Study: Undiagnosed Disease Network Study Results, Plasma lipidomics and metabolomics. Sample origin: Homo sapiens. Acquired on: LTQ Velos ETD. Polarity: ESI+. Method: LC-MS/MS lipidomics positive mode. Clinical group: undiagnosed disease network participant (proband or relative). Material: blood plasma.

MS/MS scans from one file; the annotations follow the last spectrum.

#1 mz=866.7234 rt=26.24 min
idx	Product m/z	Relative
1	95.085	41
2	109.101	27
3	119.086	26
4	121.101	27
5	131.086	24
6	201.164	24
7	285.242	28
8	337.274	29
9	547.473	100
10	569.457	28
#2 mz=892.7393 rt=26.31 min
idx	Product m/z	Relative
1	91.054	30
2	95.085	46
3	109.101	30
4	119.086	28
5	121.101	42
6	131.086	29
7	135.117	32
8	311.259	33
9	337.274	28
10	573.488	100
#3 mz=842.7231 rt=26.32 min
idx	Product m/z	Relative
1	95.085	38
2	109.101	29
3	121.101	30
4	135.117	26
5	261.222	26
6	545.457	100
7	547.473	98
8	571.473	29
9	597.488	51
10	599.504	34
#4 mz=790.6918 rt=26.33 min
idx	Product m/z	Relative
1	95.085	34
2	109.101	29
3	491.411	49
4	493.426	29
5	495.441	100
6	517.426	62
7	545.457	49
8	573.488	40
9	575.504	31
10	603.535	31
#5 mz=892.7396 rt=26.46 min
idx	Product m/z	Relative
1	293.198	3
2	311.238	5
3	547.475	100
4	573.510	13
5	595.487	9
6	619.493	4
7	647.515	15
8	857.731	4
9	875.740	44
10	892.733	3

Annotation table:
1 (866.7234): Level 3: TG 52:7 | C55H92O6 | [M+NH4]+.
Peaks: 569.457 C37H61O4+ | 547.473 C35H63O4+ | 337.274 C21H37O3+ | 285.242 C17H33O3+ | 201.164 C15H21+ | 131.086 C10H11+ | 121.101 C9H13+ | 119.086 C9H11+ | 109.101 C8H13+ | 95.085 C7H11+
2 (892.7393): triacylglycerol; TG 54:8; C57H94O6; [M+NH4]+.
Peaks: 573.488 C37H65O4+ | 337.274 C21H37O3+ | 311.259 C19H35O3+ | 135.117 C10H15+ | 131.086 C10H11+ | 121.101 C9H13+ | 119.086 C9H11+ | 109.101 C8H13+ | 95.085 C7H11+ | 91.054 C7H7+
3 (842.7231): [M+NH4]+ of TG 50:5, C53H92O6 (rule-based lipid annotation).
Peaks: 599.504 C39H67O4+ | 597.488 C39H65O4+ | 571.473 C37H63O4+ | 547.473 C35H63O4+ | 545.457 C35H61O4+ | 261.222 C18H29O+ | 135.117 C10H15+ | 121.101 C9H13+ | 109.101 C8H13+ | 95.085 C7H11+
4 (790.6918): triacylglycerol; TG 46:3; C49H88O6; [M+NH4]+. Only the total of carbons and double bonds is known.
Peaks: 603.535 C39H71O4+ | 575.504 C37H67O4+ | 573.488 C37H65O4+ | 545.457 C35H61O4+ | 517.426 C33H57O4+ | 495.441 C31H59O4+ | 493.426 C31H57O4+ | 491.411 C31H55O4+ | 109.101 C8H13+ | 95.085 C7H11+
5 (892.7396): The ion is C57H98NO6+.
Peaks: 892.733 C57H98NO6+ precursor | 875.740 C57H97NO5+• | 647.515 C39H69NO6+• | 573.510 C34H69O6+ | 547.475 C38H61NO+• | 311.238 C22H31O+
